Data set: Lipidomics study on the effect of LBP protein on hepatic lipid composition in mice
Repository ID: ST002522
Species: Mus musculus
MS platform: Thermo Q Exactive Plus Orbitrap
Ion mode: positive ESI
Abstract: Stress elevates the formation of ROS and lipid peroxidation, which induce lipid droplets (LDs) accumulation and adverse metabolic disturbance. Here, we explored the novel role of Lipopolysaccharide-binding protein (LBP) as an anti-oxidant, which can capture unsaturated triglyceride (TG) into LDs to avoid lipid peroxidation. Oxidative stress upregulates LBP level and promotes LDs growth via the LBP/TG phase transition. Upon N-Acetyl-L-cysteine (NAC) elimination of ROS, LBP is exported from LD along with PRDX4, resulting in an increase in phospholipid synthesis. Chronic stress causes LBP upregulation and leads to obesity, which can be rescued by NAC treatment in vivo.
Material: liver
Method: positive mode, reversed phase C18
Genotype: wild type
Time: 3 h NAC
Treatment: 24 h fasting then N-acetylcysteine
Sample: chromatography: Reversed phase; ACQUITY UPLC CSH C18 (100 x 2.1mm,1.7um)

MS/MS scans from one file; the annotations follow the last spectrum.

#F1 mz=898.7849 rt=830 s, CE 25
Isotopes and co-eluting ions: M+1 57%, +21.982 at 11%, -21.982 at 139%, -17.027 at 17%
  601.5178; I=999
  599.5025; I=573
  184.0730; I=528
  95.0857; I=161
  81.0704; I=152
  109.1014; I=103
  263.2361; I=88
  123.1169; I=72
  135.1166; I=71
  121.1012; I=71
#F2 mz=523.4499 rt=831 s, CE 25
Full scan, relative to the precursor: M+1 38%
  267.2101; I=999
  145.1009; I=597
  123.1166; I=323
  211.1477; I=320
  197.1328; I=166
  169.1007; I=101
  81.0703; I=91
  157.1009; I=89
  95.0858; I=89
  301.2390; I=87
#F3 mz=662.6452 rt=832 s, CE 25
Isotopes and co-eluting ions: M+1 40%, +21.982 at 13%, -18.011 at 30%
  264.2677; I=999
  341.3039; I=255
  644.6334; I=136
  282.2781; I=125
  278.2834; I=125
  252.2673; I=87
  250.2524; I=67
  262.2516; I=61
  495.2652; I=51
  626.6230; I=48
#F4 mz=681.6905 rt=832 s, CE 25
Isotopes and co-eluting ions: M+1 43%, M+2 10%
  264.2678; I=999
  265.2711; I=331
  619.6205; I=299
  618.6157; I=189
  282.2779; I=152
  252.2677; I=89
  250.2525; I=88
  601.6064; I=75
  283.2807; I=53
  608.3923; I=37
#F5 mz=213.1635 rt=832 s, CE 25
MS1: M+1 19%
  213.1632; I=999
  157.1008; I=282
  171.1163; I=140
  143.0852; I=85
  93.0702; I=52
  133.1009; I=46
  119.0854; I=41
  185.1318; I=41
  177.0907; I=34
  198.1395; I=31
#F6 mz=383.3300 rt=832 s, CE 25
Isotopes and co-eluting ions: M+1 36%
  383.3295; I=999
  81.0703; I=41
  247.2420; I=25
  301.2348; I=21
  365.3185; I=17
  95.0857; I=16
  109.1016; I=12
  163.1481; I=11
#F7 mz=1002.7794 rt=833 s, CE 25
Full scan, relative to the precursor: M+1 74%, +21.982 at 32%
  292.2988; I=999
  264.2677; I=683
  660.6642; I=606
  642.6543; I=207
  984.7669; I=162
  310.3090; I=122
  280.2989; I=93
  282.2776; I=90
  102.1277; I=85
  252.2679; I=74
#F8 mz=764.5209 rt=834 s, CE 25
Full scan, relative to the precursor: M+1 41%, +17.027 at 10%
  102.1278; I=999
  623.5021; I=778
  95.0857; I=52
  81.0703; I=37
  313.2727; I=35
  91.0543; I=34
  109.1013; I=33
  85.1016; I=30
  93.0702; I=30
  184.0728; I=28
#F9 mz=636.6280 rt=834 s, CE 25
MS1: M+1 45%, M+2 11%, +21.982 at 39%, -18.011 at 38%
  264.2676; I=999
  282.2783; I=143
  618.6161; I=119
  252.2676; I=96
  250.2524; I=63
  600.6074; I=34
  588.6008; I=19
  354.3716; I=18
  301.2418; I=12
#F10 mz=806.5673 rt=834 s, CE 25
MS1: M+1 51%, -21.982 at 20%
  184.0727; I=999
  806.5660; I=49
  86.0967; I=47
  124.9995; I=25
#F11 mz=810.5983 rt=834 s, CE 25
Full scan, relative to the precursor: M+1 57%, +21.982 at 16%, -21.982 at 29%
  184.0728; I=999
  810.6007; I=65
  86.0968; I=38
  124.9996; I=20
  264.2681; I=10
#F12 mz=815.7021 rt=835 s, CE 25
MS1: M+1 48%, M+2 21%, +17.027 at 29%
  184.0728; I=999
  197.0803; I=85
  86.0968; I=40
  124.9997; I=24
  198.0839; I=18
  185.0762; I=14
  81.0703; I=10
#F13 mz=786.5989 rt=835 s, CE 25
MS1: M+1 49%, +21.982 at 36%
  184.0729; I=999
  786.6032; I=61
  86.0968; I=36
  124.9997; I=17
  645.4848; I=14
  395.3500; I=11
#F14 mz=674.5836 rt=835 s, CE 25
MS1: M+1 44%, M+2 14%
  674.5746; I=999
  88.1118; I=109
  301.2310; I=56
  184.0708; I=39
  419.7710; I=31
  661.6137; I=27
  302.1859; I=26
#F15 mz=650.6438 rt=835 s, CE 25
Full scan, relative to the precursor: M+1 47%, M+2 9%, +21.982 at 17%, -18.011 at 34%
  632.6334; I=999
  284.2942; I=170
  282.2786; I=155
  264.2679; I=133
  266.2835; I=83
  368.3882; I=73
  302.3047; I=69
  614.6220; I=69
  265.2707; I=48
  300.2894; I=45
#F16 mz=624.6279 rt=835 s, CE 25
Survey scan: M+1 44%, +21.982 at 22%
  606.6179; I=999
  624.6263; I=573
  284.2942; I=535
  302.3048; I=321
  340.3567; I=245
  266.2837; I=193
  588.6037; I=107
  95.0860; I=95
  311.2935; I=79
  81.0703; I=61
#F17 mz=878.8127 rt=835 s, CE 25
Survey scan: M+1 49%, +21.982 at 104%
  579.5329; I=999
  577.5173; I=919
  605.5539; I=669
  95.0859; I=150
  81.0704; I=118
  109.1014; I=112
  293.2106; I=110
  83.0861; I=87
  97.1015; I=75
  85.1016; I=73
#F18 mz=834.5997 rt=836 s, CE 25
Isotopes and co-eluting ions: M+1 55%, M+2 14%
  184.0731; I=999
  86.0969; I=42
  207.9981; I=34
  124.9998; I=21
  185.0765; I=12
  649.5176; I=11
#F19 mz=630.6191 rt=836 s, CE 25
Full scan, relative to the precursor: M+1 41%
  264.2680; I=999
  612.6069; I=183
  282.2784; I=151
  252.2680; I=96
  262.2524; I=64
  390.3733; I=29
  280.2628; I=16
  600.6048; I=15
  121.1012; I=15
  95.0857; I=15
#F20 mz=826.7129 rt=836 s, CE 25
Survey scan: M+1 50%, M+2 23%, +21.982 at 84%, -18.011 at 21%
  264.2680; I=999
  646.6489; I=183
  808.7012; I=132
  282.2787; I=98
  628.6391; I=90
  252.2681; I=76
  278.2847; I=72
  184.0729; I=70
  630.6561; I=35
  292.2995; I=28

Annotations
F1 (898.7849): Level 3: TG 54:5 | C57H100O6 | [M+NH4]+. Only the total of carbons and double bonds is known.
Annotated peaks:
  81.0704 = C6H9+
  95.0857 = C7H11+
  109.1014 = C8H13+
  121.1012 = C9H13+
  123.1169 = C9H15+
  135.1166 = C10H15+
  599.5025 = C39H67O4+
  601.5178 = C39H69O4+
F2 (523.4499): Composition C36H59O2+; not identified further.
Annotated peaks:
  81.0703 = C6H9+
  95.0858 = C7H11+
  123.1166 = C9H15+
  145.1009 = C11H13+
  157.1009 = C12H13+
  169.1007 = C13H13+
  197.1328 = C15H17+
  211.1477 = C16H19+
  267.2101 = C20H27+
F3 (662.6452): Cer 18:1;O2/25:1, C43H83NO3, [M+H]+; ceramide by its class-specific fragments.
Annotated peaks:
  250.2524 = C17H32N+
  278.2834 = C19H36N+
  626.6230 = C43H80NO+
  644.6334 = C43H82NO2+
F4 (681.6905): Unassigned.
F5 (213.1635): Composition C16H21+; not identified further.
Annotated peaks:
  93.0702 = C7H9+
  119.0854 = C9H11+
  133.1009 = C10H13+
  143.0852 = C11H11+
  157.1008 = C12H13+
  171.1163 = C13H15+
  213.1632 = C16H21+ precursor
F6 (383.3300): Composition C27H43O+; not identified further.
Ranked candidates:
  3,5-cholestadien-7-one, CC(C)CCCC(C)C1CCC2C3C(=O)C=C4C=CCCC4(C)C3CCC12C as [M+H]+, p=0.18
  CC(C)CCCC(C)C1CCC2C3C(C=O)=C4C=CCCC4(C)C3CCC12C as [M+H]+, p=0.11
  7-Oxocholesterol, CC(C)CCCC(C)C1CCC2C3C(=O)C=C4CC(O)CCC4(C)C3CCC12C as [M+H-H2O]+, p=0.07
  CC(C)CCCC(C)C1CCC2C3=CC=C4CC(=O)CCC4(C)C3CCC21C as [M+H]+, p=0.06
  other, p=0.58
Annotated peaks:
  81.0703 = C6H9+
  95.0857 = C7H11+
  109.1016 = C8H13+
  163.1481 = C12H19+
  247.2420 = C18H31+
  383.3295 = C27H43O+ precursor
F7 (1002.7794): No annotation.
F8 (764.5209): [M+H]+ of PE 38:6, C43H74NO8P (rule-based lipid annotation).
Annotated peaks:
  95.0857 = C7H11+
  102.1278 = C6H16N+
F9 (636.6280): Level 3: Cer 18:1;O2/23:0 | C41H81NO3 | [M+H]+. Double-bond positions are not determined.
Annotated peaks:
  250.2524 = C17H32N+
F10 (806.5673): Lipid PC 38:6 (C46H80NO8P, [M+H]+); chains and positions are not fixed.
Annotated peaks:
  86.0967 = C5H12N+
  184.0727 = C5H15NO4P+
  806.5660 = C46H81NO8P+ precursor
F11 (810.5983): C46H85NO8P+; most likely C46H84NO8P as [M+H]+. No structure assigned.
Annotated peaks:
  184.0728 = C5H15NO4P+
  810.6007 = C46H85NO8P+ precursor
F12 (815.7021): Level 3: SM 42:1;O2 | C47H95N2O6P | [M+H]+.
Annotated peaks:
  86.0968 = C5H12N+
  184.0728 = C5H15NO4P+
F13 (786.5989): Lipid: PC 36:2 (C44H84NO8P, [M+H]+). Sum composition; the individual chains are not resolved.
Annotated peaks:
  184.0729 = C5H15NO4P+
  786.6032 = C44H85NO8P+ precursor
F14 (674.5836): Unknown.
F15 (650.6438): Composition C42H84NO3+; not identified further.
Annotated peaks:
  264.2679 = C18H34N+
  266.2835 = C18H36N+
  282.2786 = C18H36NO+
  284.2942 = C18H38NO+
  300.2894 = C18H38NO2+
  302.3047 = C18H40NO2+
  368.3882 = C24H50NO+
  614.6220 = C42H80NO+
  632.6334 = C42H82NO2+
F16 (624.6279): Cer 40:0;O2, C40H81NO3, [M+H]+ (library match).
Annotated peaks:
  95.0860 = C7H11+
  266.2837 = C18H36N+
  284.2942 = C18H38NO+
  302.3048 = C18H40NO2+
  340.3567 = C22H46NO+
  606.6179 = C40H80NO2+
  624.6263 = C40H82NO3+ precursor
F17 (878.8127): Level 3: TG 52:1 | C55H104O6 | [M+NH4]+.
Annotated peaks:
  81.0704 = C6H9+
  83.0861 = C6H11+
  85.1016 = C6H13+
  95.0859 = C7H11+
  97.1015 = C7H13+
  109.1014 = C8H13+
  293.2106 = C18H29O3+
  605.5539 = C39H73O4+
F18 (834.5997): PC 40:6, C48H84NO8P, [M+H]+; phosphatidylcholine by its class-specific fragments. Sum composition; the individual chains are not resolved.
Annotated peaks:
  86.0969 = C5H12N+
  184.0731 = C5H15NO4P+
F19 (630.6191): Head-group and chain ions give ceramide: Cer 18:1;O2/24:1, C42H81NO3, [M+H-H2O]+.
Annotated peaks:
  252.2680 = C17H34N+
  262.2524 = C18H32N+
  264.2680 = C18H34N+
  282.2784 = C18H36NO+
  612.6069 = C42H78NO+
F20 (826.7129): Level 3: HexCer 18:1;O2/25:0 | C49H95NO8 | [M+H]+.
Annotated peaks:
  252.2681 = C17H34N+
  264.2680 = C18H34N+
  278.2847 = C19H36N+
  282.2787 = C18H36NO+
  628.6391 = C43H82NO+
  646.6489 = C43H84NO2+
  808.7012 = C49H94NO7+
